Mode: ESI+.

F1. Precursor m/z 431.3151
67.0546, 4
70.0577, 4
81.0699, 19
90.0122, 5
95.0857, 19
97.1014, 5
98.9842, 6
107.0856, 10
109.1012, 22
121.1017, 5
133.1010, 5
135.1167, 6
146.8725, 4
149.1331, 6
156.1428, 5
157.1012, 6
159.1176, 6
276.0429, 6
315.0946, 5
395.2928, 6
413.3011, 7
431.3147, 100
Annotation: The ion is C27H43O4+. Class: Steroids and steroid derivatives. Observed at 6.2 min.
Peak formulas, by exact mass: 67.0546 C5H7+; 81.0699 C6H9+; 95.0857 C7H11+; 97.1014 C7H13+; 107.0856 C8H11+; 109.1012 C8H13+; 121.1017 C9H13+; 133.1010 C10H13+; 135.1167 C10H15+; 149.1331 C11H17+; 157.1012 C12H13+; 159.1176 C12H15+; 431.3147 C27H43O4+ (precursor)
Possible structures for C27H42O4 [M+H]+ (probability): 3beta-hydroxycholest-5-en-7-one-26-oate, CC(CCCC(C)C1CCC2C3C(=O)C=C4CC(O)CCC4(C)C3CCC12C)C(=O)O 0.14; CC1CCC(C(C)C2CCC3C4=CC(=O)C5CC(O)CCC5(C)C4CCC32C)OC1O 0.03; none of these 0.83

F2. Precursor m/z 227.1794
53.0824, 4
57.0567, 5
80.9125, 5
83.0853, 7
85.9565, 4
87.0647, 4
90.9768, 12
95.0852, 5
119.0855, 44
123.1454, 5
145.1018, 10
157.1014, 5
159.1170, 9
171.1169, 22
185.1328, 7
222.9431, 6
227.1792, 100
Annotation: The ion is C17H23+. May be an in-source fragment. Observed at 6.2 min.
Peak formulas, by exact mass: 83.0853 C6H11+; 95.0852 C7H11+; 119.0855 C9H11+; 145.1018 C11H13+ loss of C6H10; 157.1014 C12H13+ loss of C5H10; 159.1170 C12H15+ loss of C5H8; 171.1169 C13H15+ loss of C4H8; 185.1328 C14H17+ loss of C3H6; 227.1792 C17H23+ (precursor)

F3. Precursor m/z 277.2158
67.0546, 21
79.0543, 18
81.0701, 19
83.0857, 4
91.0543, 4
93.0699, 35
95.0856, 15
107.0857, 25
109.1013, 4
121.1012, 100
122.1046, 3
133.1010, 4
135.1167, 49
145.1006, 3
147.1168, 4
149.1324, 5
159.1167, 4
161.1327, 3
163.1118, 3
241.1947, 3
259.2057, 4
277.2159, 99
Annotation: The ion is C18H29O2+. Class: Fatty Acyls. Observed at 6.2 min.
Peak formulas, by exact mass: 67.0546 C5H7+; 79.0543 C6H7+; 81.0701 C6H9+; 91.0543 C7H7+; 93.0699 C7H9+; 95.0856 C7H11+; 107.0857 C8H11+; 121.1012 C9H13+; 135.1167 C10H15+; 149.1324 C11H17+; 159.1167 C12H15+; 277.2159 C18H29O2+ (precursor)

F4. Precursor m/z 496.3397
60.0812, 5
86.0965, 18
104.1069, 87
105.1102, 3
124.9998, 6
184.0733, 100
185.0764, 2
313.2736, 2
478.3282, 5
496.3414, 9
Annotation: Fragments are those of a lysophosphatidylcholine. Mass fits LPC 16:0, C24H50NO7P, as [M+H]+. Observed at 6.2 min.
Peak formulas, by exact mass: 60.0812 C3H10N+; 86.0965 C5H12N+; 104.1069 C5H14NO+; 124.9998 C2H6O4P+; 184.0733 C5H15NO4P+; 478.3282 C24H49NO6P+ loss of H2O; 496.3414 C24H51NO7P+ (precursor)

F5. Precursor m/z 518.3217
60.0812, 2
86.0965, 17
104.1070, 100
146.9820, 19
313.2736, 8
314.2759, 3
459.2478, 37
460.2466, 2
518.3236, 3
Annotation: C24H50NO7P, seen as [M+Na]+: LPC 16:0. Belongs to lysophosphatidylcholine. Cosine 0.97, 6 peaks. Observed at 6.3 min.
Peak formulas, by exact mass: 60.0812 C3H10N+; 86.0965 C5H12N+; 104.1070 C5H14NO+; 146.9820 C2H5NaO4P+; 313.2736 C19H37O3+; 459.2478 C21H41NaO7P+ loss of C3H9N; 518.3236 C24H50NNaO7P+ (precursor)

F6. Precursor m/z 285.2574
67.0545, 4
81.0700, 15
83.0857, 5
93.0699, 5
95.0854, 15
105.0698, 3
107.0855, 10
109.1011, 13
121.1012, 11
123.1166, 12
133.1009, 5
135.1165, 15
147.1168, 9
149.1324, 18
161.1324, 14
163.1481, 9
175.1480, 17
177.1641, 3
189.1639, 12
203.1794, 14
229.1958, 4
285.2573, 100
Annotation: The ion is C21H33+. Observed at 6.3 min.
Peak formulas, by exact mass: 67.0545 C5H7+; 81.0700 C6H9+; 83.0857 C6H11+; 93.0699 C7H9+; 95.0854 C7H11+; 105.0698 C8H9+; 107.0855 C8H11+; 109.1011 C8H13+; 121.1012 C9H13+; 123.1166 C9H15+; 133.1009 C10H13+; 135.1165 C10H15+; 147.1168 C11H15+; 149.1324 C11H17+; 161.1324 C12H17+; 163.1481 C12H19+; 175.1480 C13H19+; 177.1641 C13H21+; 189.1639 C14H21+ loss of C7H12; 203.1794 C15H23+ loss of C6H10; 229.1958 C17H25+ loss of C4H8; 285.2573 C21H33+ (precursor)
Possible structures (probability): pregnanediol, CC(O)C1CCC2C3CCC4CC(O)CCC4(C)C3CCC12C as [M+H-2H2O]+ 0.30; C=C1CCC(=CC=C2CCCC3(C)C(C)CCC23)CC1C as [M+H]+ 0.06; bolasterone m, CC1CC2CC(O)CCC2(C)C2CCC3(C)C(CCC3(C)O)C12 as [M+H-2H2O]+ 0.03; none of these 0.61

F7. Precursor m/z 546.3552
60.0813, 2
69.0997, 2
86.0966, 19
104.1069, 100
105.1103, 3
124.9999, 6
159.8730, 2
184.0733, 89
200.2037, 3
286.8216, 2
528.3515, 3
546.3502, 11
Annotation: lysophosphatidylcholine; LPC 20:3; C28H52NO7P; [M+H]+. Observed at 6.3 min.
Peak formulas, by exact mass: 86.0966 C5H12N+; 104.1069 C5H14NO+; 124.9999 C2H6O4P+; 184.0733 C5H15NO4P+; 546.3502 C28H53NO7P+ (precursor)

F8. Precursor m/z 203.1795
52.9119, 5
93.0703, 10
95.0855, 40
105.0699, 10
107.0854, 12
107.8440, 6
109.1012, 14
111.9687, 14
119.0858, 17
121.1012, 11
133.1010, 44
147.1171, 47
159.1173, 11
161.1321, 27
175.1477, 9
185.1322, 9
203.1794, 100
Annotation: The ion is C15H23+. Observed at 6.4 min.
Peak formulas, by exact mass: 93.0703 C7H9+; 95.0855 C7H11+; 105.0699 C8H9+ loss of C7H14; 107.0854 C8H11+ loss of C7H12; 109.1012 C8H13+ loss of C7H10; 119.0858 C9H11+ loss of C6H12; 121.1012 C9H13+ loss of C6H10; 133.1010 C10H13+ loss of C5H10; 147.1171 C11H15+ loss of C4H8; 159.1173 C12H15+ loss of C3H8; 161.1321 C12H17+ loss of C3H6; 175.1477 C13H19+ loss of C2H4; 203.1794 C15H23+ (precursor)

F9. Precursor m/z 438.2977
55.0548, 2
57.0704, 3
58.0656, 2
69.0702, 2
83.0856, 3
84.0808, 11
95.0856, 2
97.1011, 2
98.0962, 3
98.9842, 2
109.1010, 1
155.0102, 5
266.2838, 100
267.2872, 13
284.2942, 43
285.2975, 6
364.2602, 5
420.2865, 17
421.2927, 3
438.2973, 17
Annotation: Lipid LPE O-16:1 (C21H44NO6P, [M+H]+), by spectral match. The chain is known only by its carbons and double bonds. Compound class: ether lysophosphatidylethanolamine. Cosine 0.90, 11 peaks. Observed at 6.4 min.
Peak formulas, by exact mass: 83.0856 C6H11+; 84.0808 C5H10N+; 95.0856 C7H11+; 97.1011 C7H13+; 98.0962 C6H12N+; 98.9842 H4O4P+; 155.0102 C3H8O5P+; 266.2838 C18H36N+; 284.2942 C18H38NO+; 364.2602 C18H39NO4P+ loss of C3H6O2; 420.2865 C21H43NO5P+ loss of H2O; 438.2973 C21H45NO6P+ (precursor)

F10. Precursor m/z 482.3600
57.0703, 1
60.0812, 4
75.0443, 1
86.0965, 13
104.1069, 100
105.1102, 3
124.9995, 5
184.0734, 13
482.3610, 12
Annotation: C24H52NO6P, seen as [M+H]+: LPC O-16:0. Belongs to ether lysophosphatidylcholine. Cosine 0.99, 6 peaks. Observed at 6.4 min.
Peak formulas, by exact mass: 57.0703 C4H9+; 60.0812 C3H10N+; 75.0443 C3H7O2+; 86.0965 C5H12N+; 104.1069 C5H14NO+; 124.9995 C2H6O4P+; 184.0734 C5H15NO4P+; 482.3610 C24H53NO6P+ (precursor)

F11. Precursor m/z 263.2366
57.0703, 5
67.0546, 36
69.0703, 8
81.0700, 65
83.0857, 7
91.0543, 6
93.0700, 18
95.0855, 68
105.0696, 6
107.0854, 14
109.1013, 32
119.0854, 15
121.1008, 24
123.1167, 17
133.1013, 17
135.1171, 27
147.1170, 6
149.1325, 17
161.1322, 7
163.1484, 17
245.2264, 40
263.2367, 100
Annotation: The ion is C18H31O+. Class: Fatty Acyls. Observed at 6.4 min.
Peak formulas, by exact mass: 57.0703 C4H9+; 67.0546 C5H7+; 69.0703 C5H9+; 81.0700 C6H9+; 83.0857 C6H11+; 91.0543 C7H7+; 93.0700 C7H9+; 95.0855 C7H11+; 105.0696 C8H9+; 107.0854 C8H11+; 109.1013 C8H13+; 119.0854 C9H11+; 121.1008 C9H13+; 123.1167 C9H15+; 133.1013 C10H13+; 135.1171 C10H15+; 147.1170 C11H15+; 149.1325 C11H17+; 161.1322 C12H17+; 163.1484 C12H19+; 245.2264 C18H29+ loss of H2O; 263.2367 C18H31O+ (precursor)

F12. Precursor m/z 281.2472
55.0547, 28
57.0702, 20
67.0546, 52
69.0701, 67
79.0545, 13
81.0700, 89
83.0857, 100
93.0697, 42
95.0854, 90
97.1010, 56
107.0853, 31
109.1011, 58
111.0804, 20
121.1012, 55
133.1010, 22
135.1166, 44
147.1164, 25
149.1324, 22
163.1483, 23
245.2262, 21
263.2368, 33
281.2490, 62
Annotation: The ion is C18H33O2+. Class: Fatty Acyls. Observed at 6.4 min.
Peak formulas, by exact mass: 55.0547 C4H7+; 57.0702 C4H9+; 67.0546 C5H7+; 69.0701 C5H9+; 79.0545 C6H7+; 81.0700 C6H9+; 83.0857 C6H11+; 93.0697 C7H9+; 95.0854 C7H11+; 97.1010 C7H13+; 107.0853 C8H11+; 109.1011 C8H13+; 111.0804 C7H11O+; 121.1012 C9H13+; 133.1010 C10H13+; 135.1166 C10H15+; 147.1164 C11H15+; 149.1324 C11H17+; 163.1483 C12H19+; 245.2262 C18H29+ loss of 2 H2O; 263.2368 C18H31O+ loss of H2O; 281.2490 C18H33O2+ (precursor)

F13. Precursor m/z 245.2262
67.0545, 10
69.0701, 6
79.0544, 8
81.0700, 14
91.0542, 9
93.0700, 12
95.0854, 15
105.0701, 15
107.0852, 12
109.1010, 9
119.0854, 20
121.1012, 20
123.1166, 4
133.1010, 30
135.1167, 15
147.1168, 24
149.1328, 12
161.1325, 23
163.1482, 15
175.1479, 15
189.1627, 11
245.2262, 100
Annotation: The ion is C18H29+. Observed at 6.4 min.
Peak formulas, by exact mass: 67.0545 C5H7+; 69.0701 C5H9+; 79.0544 C6H7+; 81.0700 C6H9+; 91.0542 C7H7+; 93.0700 C7H9+; 95.0854 C7H11+; 105.0701 C8H9+; 107.0852 C8H11+; 109.1010 C8H13+; 119.0854 C9H11+; 121.1012 C9H13+; 123.1166 C9H15+; 133.1010 C10H13+; 135.1167 C10H15+; 147.1168 C11H15+ loss of C7H14; 149.1328 C11H17+ loss of C7H12; 161.1325 C12H17+ loss of C6H12; 163.1482 C12H19+ loss of C6H10; 175.1479 C13H19+ loss of C5H10; 245.2262 C18H29+ (precursor)

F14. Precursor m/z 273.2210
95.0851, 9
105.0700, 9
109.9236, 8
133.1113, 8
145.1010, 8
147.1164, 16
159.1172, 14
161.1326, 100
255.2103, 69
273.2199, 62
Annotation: The ion is C19H29O+. Class: Steroids and steroid derivatives. Observed at 6.5 min.
Peak formulas, by exact mass: 95.0851 C7H11+; 105.0700 C8H9+; 145.1010 C11H13+; 147.1164 C11H15+; 159.1172 C12H15+; 161.1326 C12H17+; 255.2103 C19H27+ loss of H2O; 273.2199 C19H29O+ (precursor)

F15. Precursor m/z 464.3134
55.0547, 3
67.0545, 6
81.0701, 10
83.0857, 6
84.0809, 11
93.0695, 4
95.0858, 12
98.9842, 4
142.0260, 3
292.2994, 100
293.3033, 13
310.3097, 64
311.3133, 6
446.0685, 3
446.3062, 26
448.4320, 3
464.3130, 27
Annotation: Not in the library, but it fragments like LPE O-16:1 offset by +26.0157 = +C2H2. (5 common, 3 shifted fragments) That gives C23H46NO6P ([M+H]+). Suggests C2H2 more (two carbons and a double bond). The link is tentative. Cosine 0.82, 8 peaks. Observed at 6.5 min.
Peak formulas, by exact mass: 81.0701 C6H9+; 83.0857 C6H11+; 84.0809 C5H10N+; 95.0858 C7H11+; 98.9842 H4O4P+; 142.0260 C2H9NO4P+; 292.2994 C20H38N+; 310.3097 C20H40NO+; 464.3130 C23H47NO6P+ (precursor)

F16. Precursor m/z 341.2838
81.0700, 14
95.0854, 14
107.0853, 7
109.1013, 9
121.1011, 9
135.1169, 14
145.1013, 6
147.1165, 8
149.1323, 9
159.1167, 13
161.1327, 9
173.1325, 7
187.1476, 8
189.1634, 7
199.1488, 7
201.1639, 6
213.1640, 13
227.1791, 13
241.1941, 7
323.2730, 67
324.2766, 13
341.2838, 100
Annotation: The ion is C24H37O+. Class: Steroids and steroid derivatives. Observed at 6.6 min.
Peak formulas, by exact mass: 81.0700 C6H9+; 95.0854 C7H11+; 107.0853 C8H11+; 109.1013 C8H13+; 121.1011 C9H13+; 135.1169 C10H15+; 145.1013 C11H13+; 147.1165 C11H15+; 149.1323 C11H17+; 159.1167 C12H15+; 161.1327 C12H17+; 173.1325 C13H17+; 187.1476 C14H19+; 189.1634 C14H21+; 199.1488 C15H19+; 201.1639 C15H21+; 213.1640 C16H21+; 227.1791 C17H23+; 241.1941 C18H25+; 323.2730 C24H35+ loss of H2O; 341.2838 C24H37O+ (precursor)
Possible structures (probability): CC(CCC=O)C1CCC2C3CCC4CC(O)CCC4(C)C3=CCC12C as [M+H-H2O]+ 0.04; CC(=O)CCCC1CCC2C3CC=C4CC(O)CCC4(C)C3CCC12C as [M+H-H2O]+ 0.03; Lithocholic acid, CC(CCC(=O)O)C1CCC2C3CCC4CC(O)CCC4(C)C3CCC12C as [M+H-2H2O]+ 0.03; none of these 0.90

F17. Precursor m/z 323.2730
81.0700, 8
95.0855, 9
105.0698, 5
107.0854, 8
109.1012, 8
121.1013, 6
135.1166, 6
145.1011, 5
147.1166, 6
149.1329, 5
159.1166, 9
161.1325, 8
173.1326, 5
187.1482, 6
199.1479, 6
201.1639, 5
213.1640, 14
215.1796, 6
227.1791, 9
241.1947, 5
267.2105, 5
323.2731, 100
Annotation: The ion is C24H35+. Observed at 6.6 min.
Peak formulas, by exact mass: 81.0700 C6H9+; 95.0855 C7H11+; 105.0698 C8H9+; 107.0854 C8H11+; 109.1012 C8H13+; 121.1013 C9H13+; 135.1166 C10H15+; 145.1011 C11H13+; 147.1166 C11H15+; 149.1329 C11H17+; 159.1166 C12H15+; 161.1325 C12H17+; 173.1326 C13H17+; 187.1482 C14H19+; 199.1479 C15H19+; 201.1639 C15H21+; 213.1640 C16H21+; 215.1796 C16H23+; 227.1791 C17H23+ loss of C7H12; 241.1947 C18H25+ loss of C6H10; 267.2105 C20H27+ loss of C4H8; 323.2731 C24H35+ (precursor)

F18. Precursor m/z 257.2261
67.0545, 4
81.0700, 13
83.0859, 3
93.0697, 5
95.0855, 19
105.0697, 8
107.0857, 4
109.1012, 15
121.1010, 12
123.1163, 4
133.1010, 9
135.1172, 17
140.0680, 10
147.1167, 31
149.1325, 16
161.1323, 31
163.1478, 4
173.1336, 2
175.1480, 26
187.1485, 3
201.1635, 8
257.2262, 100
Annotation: The ion is C19H29+. Class: Steroids and steroid derivatives. Observed at 6.6 min.
Peak formulas, by exact mass: 67.0545 C5H7+; 81.0700 C6H9+; 83.0859 C6H11+; 93.0697 C7H9+; 95.0855 C7H11+; 105.0697 C8H9+; 107.0857 C8H11+; 109.1012 C8H13+; 121.1010 C9H13+; 123.1163 C9H15+; 133.1010 C10H13+; 135.1172 C10H15+; 147.1167 C11H15+; 149.1325 C11H17+; 161.1323 C12H17+ loss of C7H12; 163.1478 C12H19+ loss of C7H10; 175.1480 C13H19+ loss of C6H10; 187.1485 C14H19+ loss of C5H10; 201.1635 C15H21+ loss of C4H8; 257.2262 C19H29+ (precursor)
Possible structures (probability): Androstane-3,17-diol, CC12CCC3C(CCC4CC(O)CCC43C)C1CCC2O as [M+H-2H2O]+ 0.17; CC12CCCC1C1CC=C3CC(O)CCC3(C)C1CC2 as [M+H-H2O]+ 0.09; CC12CCCC=C1CCC1C2CCC2(C)C(O)CCC12 as [M+H-H2O]+ 0.09; none of these 0.65

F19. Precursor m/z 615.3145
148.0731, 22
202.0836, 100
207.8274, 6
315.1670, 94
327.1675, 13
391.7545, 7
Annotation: C33H44N4NaO6+; most likely C33H44N4O6 as [M+Na]+. No structure assigned. Class: Tetrapyrroles and derivatives. Observed at 6.6 min.
Peak formulas, by exact mass: 148.0731 C7H11NNaO+; 202.0836 C10H13NNaO2+; 327.1675 C17H24N2NaO3+
Possible structures for C33H44N4O6 [M+Na]+ (probability): C=CC1=C(C)C(Cc2[nH]c(CC3=C(CCC(=O)O)C(C)C(=CC4NC(=O)C(C)C4CC)N3)c(CCC(=O)O)c2C)NC1=O 0.14; none of these 0.86

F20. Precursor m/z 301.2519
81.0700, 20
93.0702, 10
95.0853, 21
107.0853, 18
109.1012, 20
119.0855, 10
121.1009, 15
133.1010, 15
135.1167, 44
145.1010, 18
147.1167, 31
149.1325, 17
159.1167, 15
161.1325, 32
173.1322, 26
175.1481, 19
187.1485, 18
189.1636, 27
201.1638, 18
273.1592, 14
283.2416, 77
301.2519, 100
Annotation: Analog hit: 2-Androstenone | CC12CCC3C(CCC4CC=CCC43C)C1CCC2=O | [M+H]+ | delta +28.0313 | +C2H4. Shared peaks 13, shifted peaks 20. Likely C21H32O, observed as [M+H]+. Treat the relationship as a lead only. Observed at 6.6 min.
Peak formulas, by exact mass: 81.0700 C6H9+; 93.0702 C7H9+; 95.0853 C7H11+; 107.0853 C8H11+; 109.1012 C8H13+; 119.0855 C9H11+; 121.1009 C9H13+; 133.1010 C10H13+; 135.1167 C10H15+; 145.1010 C11H13+; 147.1167 C11H15+; 149.1325 C11H17+; 159.1167 C12H15+; 161.1325 C12H17+; 173.1322 C13H17+; 175.1481 C13H19+; 187.1485 C14H19+; 189.1636 C14H21+; 201.1638 C15H21+; 283.2416 C21H31+ loss of H2O; 301.2519 C21H33O+ (precursor)

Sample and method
Sample origin: Rattus norvegicus
Instrument: Q Exactive
Sample metadata: method: C18 reverse phase, positive mode, Q Exactive; material: cecum; extract: 50% MeOH; setting: site NY
Data set: CMI - SEED - Cecum Metabolomics
Keywords: rat, cecum, SEED, CMI
Accession: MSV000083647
